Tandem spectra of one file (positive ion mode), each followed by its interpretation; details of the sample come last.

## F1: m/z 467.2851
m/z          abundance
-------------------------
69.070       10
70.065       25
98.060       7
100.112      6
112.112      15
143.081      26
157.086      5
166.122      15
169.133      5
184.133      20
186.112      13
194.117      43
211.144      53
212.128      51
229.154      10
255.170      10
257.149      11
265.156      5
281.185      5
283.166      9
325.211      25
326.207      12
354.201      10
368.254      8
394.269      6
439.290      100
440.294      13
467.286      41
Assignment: Likely formula C23H38N4O6 ([M+H]+, ion C23H39N4O6+). Class: Peptidomimetics. Observed at 4.6 min.
Peak formulas, by exact mass: 467.286 = C23H39N4O6+ (precursor) | 439.290 = C22H39N4O5+ loss of CO | 394.269 = C21H36N3O4+ loss of C2H3NO2 | 368.254 = C19H34N3O4+ loss of C4H5NO2 | 354.201 = C17H28N3O5+ | 326.207 = C16H28N3O4+ | 325.211 = C17H29N2O4+ | 283.166 = C14H23N2O4+ | 281.185 = C15H25N2O3+ | 257.149 = C12H21N2O4+ | 255.170 = C13H23N2O3+ | 229.154 = C11H21N2O3+ | 212.128 = C11H18NO3+ | 211.144 = C11H19N2O2+ | 194.117 = C11H16NO2+ | 186.112 = C9H16NO3+ | 184.133 = C10H18NO2+ | 169.133 = C9H17N2O+ | 166.122 = C10H16NO+ | 157.086 = C8H13O3+ | 143.081 = C6H11N2O2+ | 112.112 = C7H14N+ | 100.112 = C6H14N+ | 98.060 = C5H8NO+ | 70.065 = C4H8N+ | 69.070 = C5H9+

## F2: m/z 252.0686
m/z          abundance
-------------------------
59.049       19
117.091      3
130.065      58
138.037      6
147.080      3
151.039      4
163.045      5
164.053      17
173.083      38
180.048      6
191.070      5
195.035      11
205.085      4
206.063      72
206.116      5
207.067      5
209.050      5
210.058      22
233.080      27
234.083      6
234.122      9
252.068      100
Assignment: Composition C12H14NO3S+; not identified further. Observed at 3.2 min.
Peak formulas, by exact mass: 252.068 = C12H14NO3S+ (precursor) | 210.058 = C10H12NO2S+ loss of C2H2O | 206.063 = C11H12NOS+ loss of CH2O2 | 205.085 = C12H13O3+ loss of HNS | 195.035 = C9H9NO2S+• | 191.070 = C11H11O3+ loss of CH3NS | 180.048 = C9H10NOS+ loss of C3H4O2 | 173.083 = C11H11NO+• | 164.053 = C9H10NS+ loss of C3H4O3 | 151.039 = C8H7O3+ | 147.080 = C10H11O+ | 138.037 = C7H8NS+ | 130.065 = C9H8N+ | 59.049 = C3H7O+

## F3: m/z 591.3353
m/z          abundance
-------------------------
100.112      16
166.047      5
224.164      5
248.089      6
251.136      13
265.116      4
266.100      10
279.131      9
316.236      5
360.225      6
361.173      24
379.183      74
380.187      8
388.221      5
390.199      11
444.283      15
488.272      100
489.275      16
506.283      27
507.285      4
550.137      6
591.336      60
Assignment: Likely formula C28H48N4O8 ([M+Na]+, ion C28H48N4NaO8+). Observed at 4.4 min.
Peak formulas, by exact mass: 591.336 = C28H48N4NaO8+ (precursor) | 506.283 = C24H41N3NaO7+ loss of C4H7NO | 488.272 = C24H39N3NaO6+ | 444.283 = C23H39N3NaO4+ | 390.199 = C18H29N3NaO5+ | 379.183 = C17H28N2NaO6+ | 361.173 = C17H26N2NaO5+ | 360.225 = C18H31N3NaO3+ | 316.236 = C17H31N3NaO+ | 279.131 = C12H20N2NaO4+ | 266.100 = C11H17NNaO5+ | 265.116 = C11H18N2NaO4+ | 251.136 = C11H20N2NaO3+ | 248.089 = C11H15NNaO4+ | 224.164 = C13H22NO2+ | 166.047 = C6H9NNaO3+ | 100.112 = C6H14N+

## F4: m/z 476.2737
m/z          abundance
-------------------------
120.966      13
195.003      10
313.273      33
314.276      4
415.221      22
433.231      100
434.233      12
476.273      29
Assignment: C21H44NO7P, seen as [M+Na]+: LPE 16:0. Belongs to lysophosphatidylethanolamine. Observed at 6.4 min.
Peak formulas, by exact mass: 476.273 = C21H44NNaO7P+ (precursor) | 433.231 = C19H39NaO7P+ loss of C2H5N | 415.221 = C19H37NaO6P+ loss of C2H7NO | 313.273 = C19H37O3+ | 195.003 = C3H9NaO6P+

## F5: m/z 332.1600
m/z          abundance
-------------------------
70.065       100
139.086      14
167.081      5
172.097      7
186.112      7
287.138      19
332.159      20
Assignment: Likely formula C17H21N3O4 ([M+H]+, ion C17H22N3O4+). Observed at 3.8 min.
Peak formulas, by exact mass: 332.159 = C17H22N3O4+ (precursor) | 287.138 = C16H19N2O3+ loss of CH3NO | 186.112 = C9H16NO3+ | 172.097 = C8H14NO3+ | 167.081 = C8H11N2O2+ | 139.086 = C7H11N2O+ | 70.065 = C4H8N+
Possible structures for C17H21N3O4 [M+H]+ (probability): C=C(NC(=O)C1CCCN1)C(=O)NC(Cc1ccccc1)C(=O)O (in silico) 0.11 | not listed 0.89

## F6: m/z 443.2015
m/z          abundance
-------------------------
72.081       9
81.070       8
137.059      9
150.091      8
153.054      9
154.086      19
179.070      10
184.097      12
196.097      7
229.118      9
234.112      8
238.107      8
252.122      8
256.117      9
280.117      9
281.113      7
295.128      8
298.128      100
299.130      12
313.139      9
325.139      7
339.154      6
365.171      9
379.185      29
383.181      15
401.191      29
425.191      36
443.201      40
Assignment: Likely formula C20H30N2O9 ([M+H]+, ion C20H31N2O9+). Class: Carboxylic acids and derivatives. Observed at 3.3 min.
Peak formulas, by exact mass: 443.201 = C20H31N2O9+ (precursor) | 425.191 = C20H29N2O8+ loss of H2O | 401.191 = C18H29N2O8+ loss of C2H2O | 383.181 = C18H27N2O7+ loss of C2H4O2 | 379.185 = C19H27N2O6+ loss of CH2O2 + H2O | 365.171 = C18H25N2O6+ loss of C2H6O3 | 339.154 = C16H23N2O6+ | 325.139 = C15H21N2O6+ | 313.139 = C14H21N2O6+ | 298.128 = C14H20NO6+ | 295.128 = C14H19N2O5+ | 281.113 = C13H17N2O5+ | 280.117 = C14H18NO5+ | 256.117 = C12H18NO5+ | 252.122 = C13H18NO4+ | 238.107 = C12H16NO4+ | 234.112 = C13H16NO3+ | 229.118 = C10H17N2O4+ | 196.097 = C10H14NO3+ | 184.097 = C9H14NO3+ | 179.070 = C10H11O3+ | 154.086 = C8H12NO2+ | 153.054 = C8H9O3+ | 150.091 = C9H12NO+ | 137.059 = C8H9O2+ | 81.070 = C6H9+ | 72.081 = C4H10N+

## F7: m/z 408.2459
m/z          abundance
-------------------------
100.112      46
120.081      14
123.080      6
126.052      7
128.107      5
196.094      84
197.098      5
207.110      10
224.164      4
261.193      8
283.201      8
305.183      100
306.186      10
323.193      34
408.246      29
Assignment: Likely formula C19H35N3O5 ([M+Na]+, ion C19H35N3NaO5+). Class: Carboxylic acids and derivatives. Observed at 4.0 min.
Peak formulas, by exact mass: 408.246 = C19H35N3NaO5+ (precursor) | 323.193 = C15H28N2NaO4+ loss of C4H7NO | 305.183 = C15H26N2NaO3+ | 283.201 = C15H27N2O3+ | 261.193 = C14H26N2NaO+ | 224.164 = C13H22NO2+ | 207.110 = C9H16N2NaO2+ | 196.094 = C8H15NNaO3+ | 128.107 = C7H14NO+ | 126.052 = C4H9NNaO2+ | 123.080 = C8H11O+ | 120.081 = C8H10N+ | 100.112 = C6H14N+

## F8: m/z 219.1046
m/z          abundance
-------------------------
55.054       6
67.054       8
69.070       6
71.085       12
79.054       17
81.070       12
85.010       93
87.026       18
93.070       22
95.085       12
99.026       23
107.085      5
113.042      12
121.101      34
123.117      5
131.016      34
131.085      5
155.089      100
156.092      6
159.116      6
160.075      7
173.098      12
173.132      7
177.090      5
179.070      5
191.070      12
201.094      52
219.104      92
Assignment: Composition C10H19O3S+; not identified further. Observed at 3.8 min.
Peak formulas, by exact mass: 219.104 = C10H19O3S+ (precursor) | 201.094 = C10H17O2S+ loss of H2O | 155.089 = C9H15S+ loss of CH2O2 + H2O | 131.085 = C10H11+ loss of H8O3S | 131.016 = C5H7O2S+ loss of C5H12O | 123.117 = C9H15+ loss of CH4O3S | 121.101 = C9H13+ loss of CH6O3S | 113.042 = C6H9S+ | 107.085 = C8H11+ | 99.026 = C5H7S+ | 95.085 = C7H11+ | 93.070 = C7H9+ | 87.026 = C4H7S+ | 85.010 = C4H5S+ | 81.070 = C6H9+ | 79.054 = C6H7+ | 71.085 = C5H11+ | 69.070 = C5H9+ | 67.054 = C5H7+ | 55.054 = C4H7+

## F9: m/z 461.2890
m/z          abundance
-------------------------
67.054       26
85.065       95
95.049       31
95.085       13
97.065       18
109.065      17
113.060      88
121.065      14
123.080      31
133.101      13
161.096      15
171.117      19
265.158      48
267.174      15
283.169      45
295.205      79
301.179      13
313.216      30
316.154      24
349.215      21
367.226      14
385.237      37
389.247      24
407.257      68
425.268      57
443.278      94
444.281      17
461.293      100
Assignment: Not annotated. Observed at 4.3 min.

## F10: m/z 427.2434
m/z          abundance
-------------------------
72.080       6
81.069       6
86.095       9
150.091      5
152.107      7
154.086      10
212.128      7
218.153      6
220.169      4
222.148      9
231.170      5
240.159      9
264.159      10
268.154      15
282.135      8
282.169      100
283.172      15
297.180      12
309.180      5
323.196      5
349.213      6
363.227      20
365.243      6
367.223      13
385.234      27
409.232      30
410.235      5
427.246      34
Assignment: Likely formula C21H34N2O7 ([M+H]+, ion C21H35N2O7+). Class: Carboxylic acids and derivatives. Observed at 4.2 min.
Peak formulas, by exact mass: 427.246 = C21H35N2O7+ (precursor) | 409.232 = C21H33N2O6+ loss of H2O | 385.234 = C19H33N2O6+ loss of C2H2O | 367.223 = C19H31N2O5+ loss of C2H4O2 | 365.243 = C20H33N2O4+ loss of CH2O3 | 363.227 = C20H31N2O4+ loss of CH2O2 + H2O | 349.213 = C19H29N2O4+ loss of C2H6O3 | 323.196 = C17H27N2O4+ | 309.180 = C16H25N2O4+ | 297.180 = C15H25N2O4+ | 282.169 = C15H24NO4+ | 268.154 = C14H22NO4+ | 264.159 = C15H22NO3+ | 240.159 = C13H22NO3+ | 231.170 = C11H23N2O3+ | 222.148 = C13H20NO2+ | 220.169 = C14H22NO+ | 218.153 = C14H20NO+ | 212.128 = C11H18NO3+ | 154.086 = C8H12NO2+ | 152.107 = C9H14NO+ | 150.091 = C9H12NO+

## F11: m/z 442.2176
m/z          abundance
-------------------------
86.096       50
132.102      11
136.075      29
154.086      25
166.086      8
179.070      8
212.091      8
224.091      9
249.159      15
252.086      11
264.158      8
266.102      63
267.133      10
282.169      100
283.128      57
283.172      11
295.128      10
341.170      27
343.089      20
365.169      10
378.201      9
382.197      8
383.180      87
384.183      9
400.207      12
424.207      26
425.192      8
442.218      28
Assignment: Likely formula C20H31N3O8 ([M+H]+, ion C20H32N3O8+). Observed at 3.5 min.
Peak formulas, by exact mass: 442.218 = C20H32N3O8+ (precursor) | 425.192 = C20H29N2O8+ loss of NH3 | 424.207 = C20H30N3O7+ loss of H2O | 400.207 = C18H30N3O7+ loss of C2H2O | 383.180 = C18H27N2O7+ loss of C2H5NO | 382.197 = C18H28N3O6+ loss of C2H4O2 | 378.201 = C19H28N3O5+ loss of CH2O2 + H2O | 365.169 = C18H25N2O6+ loss of C2H7NO2 | 341.170 = C16H25N2O6+ | 295.128 = C14H19N2O5+ | 283.128 = C13H19N2O5+ | 282.169 = C15H24NO4+ | 267.133 = C13H19N2O4+ | 266.102 = C13H16NO5+ | 264.158 = C15H22NO3+ | 252.086 = C12H14NO5+ | 249.159 = C14H21N2O2+ | 224.091 = C11H14NO4+ | 212.091 = C10H14NO4+ | 179.070 = C10H11O3+ | 166.086 = C9H12NO2+ | 154.086 = C8H12NO2+ | 136.075 = C8H10NO+ | 132.102 = C6H14NO2+ | 86.096 = C5H12N+

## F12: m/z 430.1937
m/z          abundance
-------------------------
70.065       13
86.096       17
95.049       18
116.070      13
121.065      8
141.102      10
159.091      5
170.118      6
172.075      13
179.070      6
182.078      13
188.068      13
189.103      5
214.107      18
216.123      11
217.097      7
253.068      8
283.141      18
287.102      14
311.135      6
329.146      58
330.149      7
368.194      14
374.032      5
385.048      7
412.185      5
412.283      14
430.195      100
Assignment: Likely formula C20H29N3O6 ([M+Na]+, ion C20H29N3NaO6+). This ion alone may not settle the call. Observed at 3.8 min.
Peak formulas, by exact mass: 430.195 = C20H29N3NaO6+ (precursor) | 368.194 = C19H27N3NaO3+ loss of CH2O3 | 329.146 = C16H22N2NaO4+ | 287.102 = C15H15N2O4+ | 283.141 = C15H20N2NaO2+ | 253.068 = C10H14NaO6+ | 217.097 = C12H13N2O2+ | 216.123 = C10H18NO4+ | 214.107 = C10H16NO4+ | 188.068 = C9H11NNaO2+ | 182.078 = C7H13NNaO3+ | 179.070 = C10H11O3+ | 172.075 = C11H10NO+ | 170.118 = C9H16NO2+ | 159.091 = C10H11N2+ | 141.102 = C7H13N2O+ | 121.065 = C8H9O+ | 116.070 = C5H10NO2+ | 95.049 = C6H7O+ | 86.096 = C5H12N+ | 70.065 = C4H8N+

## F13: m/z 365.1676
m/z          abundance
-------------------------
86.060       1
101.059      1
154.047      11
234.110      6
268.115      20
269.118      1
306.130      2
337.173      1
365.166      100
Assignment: Likely formula C16H26N2O6 ([M+Na]+, ion C16H26N2NaO6+). Class: Carboxylic acids and derivatives. Observed at 3.5 min.
Peak formulas, by exact mass: 365.166 = C16H26N2NaO6+ (precursor) | 337.173 = C15H26N2NaO5+ loss of CO | 306.130 = C14H21NNaO5+ loss of C2H5NO | 268.115 = C11H19NNaO5+ loss of C5H7NO | 234.110 = C11H17NNaO3+ | 154.047 = C5H9NNaO3+ | 101.059 = C5H9O2+ | 86.060 = C4H8NO+

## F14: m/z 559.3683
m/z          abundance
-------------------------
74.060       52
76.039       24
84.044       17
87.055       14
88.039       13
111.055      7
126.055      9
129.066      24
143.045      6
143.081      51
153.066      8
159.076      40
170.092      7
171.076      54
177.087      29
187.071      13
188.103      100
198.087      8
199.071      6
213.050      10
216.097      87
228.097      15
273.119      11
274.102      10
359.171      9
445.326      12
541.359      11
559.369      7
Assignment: Likely formula C27H50N4O8 ([M+H]+, ion C27H51N4O8+). Class: Carboxylic acids and derivatives. Observed at 6.0 min.
Peak formulas, by exact mass: 559.369 = C27H51N4O8+ (precursor) | 541.359 = C27H49N4O7+ loss of H2O | 445.326 = C23H45N2O6+ | 274.102 = C10H16N3O6+ | 273.119 = C10H17N4O5+ | 228.097 = C9H14N3O4+ | 216.097 = C8H14N3O4+ | 213.050 = C8H9N2O5+ | 199.071 = C8H11N2O4+ | 198.087 = C8H12N3O3+ | 188.103 = C7H14N3O3+ | 187.071 = C7H11N2O4+ | 177.087 = C6H13N2O4+ | 171.076 = C7H11N2O3+ | 170.092 = C7H12N3O2+ | 159.076 = C6H11N2O3+ | 153.066 = C7H9N2O2+ | 143.081 = C6H11N2O2+ | 143.045 = C5H7N2O3+ | 129.066 = C5H9N2O2+ | 126.055 = C6H8NO2+ | 111.055 = C5H7N2O+ | 88.039 = C3H6NO2+ | 87.055 = C3H7N2O+ | 84.044 = C4H6NO+ | 76.039 = C2H6NO2+ | 74.060 = C3H8NO+

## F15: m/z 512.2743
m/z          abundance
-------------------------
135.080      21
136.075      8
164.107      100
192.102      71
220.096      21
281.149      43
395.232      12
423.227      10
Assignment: Likely formula C28H37N3O6 ([M+H]+, ion C28H38N3O6+). Class: Carboxylic acids and derivatives. Observed at 4.7 min.
Peak formulas, by exact mass: 423.227 = C25H31N2O4+ loss of C3H7NO2 | 395.232 = C24H31N2O3+ | 281.149 = C14H21N2O4+ | 220.096 = C12H14NO3+ | 192.102 = C11H14NO2+ | 164.107 = C10H14NO+ | 136.075 = C8H10NO+ | 135.080 = C9H11O+

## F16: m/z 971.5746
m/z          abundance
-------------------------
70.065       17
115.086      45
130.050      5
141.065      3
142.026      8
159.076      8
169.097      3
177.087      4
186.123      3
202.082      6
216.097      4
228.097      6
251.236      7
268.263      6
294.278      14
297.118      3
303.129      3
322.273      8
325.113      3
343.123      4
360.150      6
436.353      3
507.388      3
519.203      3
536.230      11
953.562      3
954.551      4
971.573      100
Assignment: Likely formula C44H78N10O14 ([M+H]+, ion C44H79N10O14+). Class: Peptidomimetics. Observed at 5.4 min.
Peak formulas, by exact mass: 971.573 = C44H79N10O14+ (precursor) | 954.551 = C44H76N9O14+ loss of NH3 | 953.562 = C44H77N10O13+ loss of H2O | 536.230 = C19H34N7O11+ | 436.353 = C25H46N3O3+ | 322.273 = C20H36NO2+ | 303.129 = C11H19N4O6+ | 294.278 = C19H36NO+ | 268.263 = C17H34NO+ | 251.236 = C17H31O+ | 228.097 = C9H14N3O4+ | 216.097 = C8H14N3O4+ | 202.082 = C7H12N3O4+ | 186.123 = C8H16N3O2+ | 177.087 = C6H13N2O4+ | 169.097 = C8H13N2O2+ | 159.076 = C6H11N2O3+ | 141.065 = C6H9N2O2+ | 130.050 = C5H8NO3+ | 115.086 = C5H11N2O+ | 70.065 = C4H8N+

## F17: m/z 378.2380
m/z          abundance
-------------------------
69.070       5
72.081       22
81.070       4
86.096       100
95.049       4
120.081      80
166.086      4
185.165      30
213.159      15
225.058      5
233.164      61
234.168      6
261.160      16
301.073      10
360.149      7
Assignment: Likely formula C20H31N3O4 ([M+H]+, ion C20H32N3O4+). Observed at 3.4 min.
Peak formulas, by exact mass: 261.160 = C15H21N2O2+ | 233.164 = C14H21N2O+ | 213.159 = C11H21N2O2+ | 185.165 = C10H21N2O+ | 166.086 = C9H12NO2+ | 120.081 = C8H10N+ | 95.049 = C6H7O+ | 86.096 = C5H12N+ | 81.070 = C6H9+ | 72.081 = C4H10N+ | 69.070 = C5H9+
Possible structures for C20H31N3O4 [M+H]+ (probability): Ile-Phe-Val, CCC(C)C(N)C(=O)NC(Cc1ccccc1)C(=O)NC(C(=O)O)C(C)C 0.23 | Leu-Phe-Val, CC(C)CC(N)C(=O)NC(Cc1ccccc1)C(=O)NC(C(=O)O)C(C)C 0.05 | Leu-Val-Phe, CC(C)CC(N)C(=O)NC(C(=O)NC(Cc1ccccc1)C(=O)O)C(C)C 0.04 | not listed 0.68

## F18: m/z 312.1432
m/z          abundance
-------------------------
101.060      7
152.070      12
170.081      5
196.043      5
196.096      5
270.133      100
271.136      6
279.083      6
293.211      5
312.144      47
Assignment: Composition C15H22NO6+; not identified further. Observed at 3.3 min.
Peak formulas, by exact mass: 312.144 = C15H22NO6+ (precursor) | 270.133 = C13H20NO5+ loss of C2H2O | 196.096 = C10H14NO3+ | 170.081 = C8H12NO3+ | 152.070 = C8H10NO2+ | 101.060 = C5H9O2+

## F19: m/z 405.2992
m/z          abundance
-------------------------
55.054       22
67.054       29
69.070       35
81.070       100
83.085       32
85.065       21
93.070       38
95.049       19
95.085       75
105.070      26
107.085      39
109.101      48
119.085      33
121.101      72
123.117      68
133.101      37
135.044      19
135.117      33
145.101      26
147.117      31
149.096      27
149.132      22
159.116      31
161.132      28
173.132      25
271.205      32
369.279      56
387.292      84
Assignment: Composition C25H41O4+; not identified further. Observed at 5.0 min.
Peak formulas, by exact mass: 369.279 = C25H37O2+ loss of 2 H2O | 271.205 = C19H27O+ | 173.132 = C13H17+ | 161.132 = C12H17+ | 159.116 = C12H15+ | 149.132 = C11H17+ | 149.096 = C10H13O+ | 147.117 = C11H15+ | 145.101 = C11H13+ | 135.117 = C10H15+ | 135.044 = C8H7O2+ | 133.101 = C10H13+ | 123.117 = C9H15+ | 121.101 = C9H13+ | 119.085 = C9H11+ | 109.101 = C8H13+ | 107.085 = C8H11+ | 105.070 = C8H9+ | 95.085 = C7H11+ | 95.049 = C6H7O+ | 93.070 = C7H9+ | 85.065 = C5H9O+ | 83.085 = C6H11+ | 81.070 = C6H9+ | 69.070 = C5H9+ | 67.054 = C5H7+ | 55.054 = C4H7+

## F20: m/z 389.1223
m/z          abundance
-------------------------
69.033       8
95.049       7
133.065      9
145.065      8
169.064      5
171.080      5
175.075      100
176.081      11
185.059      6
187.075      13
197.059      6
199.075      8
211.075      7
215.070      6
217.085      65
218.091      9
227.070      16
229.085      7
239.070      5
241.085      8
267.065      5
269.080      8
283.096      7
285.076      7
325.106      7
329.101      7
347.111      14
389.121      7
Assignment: Likely formula C20H20O8 ([M+H]+, ion C20H21O8+). Observed at 3.4 min.
Peak formulas, by exact mass: 389.121 = C20H21O8+ (precursor) | 347.111 = C18H19O7+ loss of C2H2O | 329.101 = C18H17O6+ loss of C2H4O2 | 325.106 = C19H17O5+ loss of CH2O2 + H2O | 285.076 = C16H13O5+ | 283.096 = C17H15O4+ | 269.080 = C16H13O4+ | 267.065 = C16H11O4+ | 241.085 = C15H13O3+ | 239.070 = C15H11O3+ | 229.085 = C14H13O3+ | 227.070 = C14H11O3+ | 217.085 = C13H13O3+ | 215.070 = C13H11O3+ | 211.075 = C14H11O2+ | 199.075 = C13H11O2+ | 197.059 = C13H9O2+ | 187.075 = C12H11O2+ | 185.059 = C12H9O2+ | 175.075 = C11H11O2+ | 171.080 = C12H11O+ | 169.064 = C12H9O+ | 145.065 = C10H9O+ | 133.065 = C9H9O+ | 95.049 = C6H7O+ | 69.033 = C4H5O+
Possible structures for C20H20O8 [M+H]+ (probability): Epoxyquinol B, CC1OC2C3=C(C(=O)C4OC4C3O)C1C1C(C)OC=C3C(O)C4OC4C(=O)C321 0.14 | not listed 0.86

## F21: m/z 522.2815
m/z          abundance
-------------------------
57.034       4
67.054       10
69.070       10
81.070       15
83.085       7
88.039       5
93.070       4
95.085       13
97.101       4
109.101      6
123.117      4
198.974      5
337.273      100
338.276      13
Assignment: Composition C24H45NO9P+; not identified further. Class: Glycerophospholipids. Observed at 6.0 min.
Peak formulas, by exact mass: 337.273 = C21H37O3+ | 123.117 = C9H15+ | 109.101 = C8H13+ | 97.101 = C7H13+ | 95.085 = C7H11+ | 93.070 = C7H9+ | 88.039 = C3H6NO2+ | 83.085 = C6H11+ | 81.070 = C6H9+ | 69.070 = C5H9+ | 67.054 = C5H7+ | 57.034 = C3H5O+

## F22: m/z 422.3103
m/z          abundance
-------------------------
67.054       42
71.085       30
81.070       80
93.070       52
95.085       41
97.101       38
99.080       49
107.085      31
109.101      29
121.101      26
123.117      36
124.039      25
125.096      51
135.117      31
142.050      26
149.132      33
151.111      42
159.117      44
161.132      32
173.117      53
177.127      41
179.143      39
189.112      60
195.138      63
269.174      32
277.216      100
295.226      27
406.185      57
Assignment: Composition C21H44NO7+; not identified further. Class: Fatty Acyls. Observed at 4.5 min.
Peak formulas, by exact mass: 295.226 = C18H31O3+ | 277.216 = C18H29O2+ | 195.138 = C12H19O2+ | 189.112 = C9H17O4+ | 179.143 = C12H19O+ | 177.127 = C12H17O+ | 173.117 = C9H17O3+ | 161.132 = C12H17+ | 159.117 = C12H15+ | 151.111 = C10H15O+ | 149.132 = C11H17+ | 135.117 = C10H15+ | 125.096 = C8H13O+ | 123.117 = C9H15+ | 121.101 = C9H13+ | 109.101 = C8H13+ | 107.085 = C8H11+ | 99.080 = C6H11O+ | 97.101 = C7H13+ | 95.085 = C7H11+ | 93.070 = C7H9+ | 81.070 = C6H9+ | 71.085 = C5H11+ | 67.054 = C5H7+

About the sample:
Organism or sample type: Alternaria
Instrument: Q Exactive
Preparation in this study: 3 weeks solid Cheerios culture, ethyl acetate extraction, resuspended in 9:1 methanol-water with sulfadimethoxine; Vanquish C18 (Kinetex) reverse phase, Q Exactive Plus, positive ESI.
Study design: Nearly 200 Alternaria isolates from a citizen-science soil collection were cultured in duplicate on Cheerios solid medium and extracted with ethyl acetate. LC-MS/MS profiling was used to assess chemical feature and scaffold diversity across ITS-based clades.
Material: fungal culture extract
Method: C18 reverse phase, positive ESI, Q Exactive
Extract: ethyl acetate
Time: 3 weeks
Dataset: Chemical and Genetic Fungal Diversity
Tags: LCMS, ALTERNARIA
Accession: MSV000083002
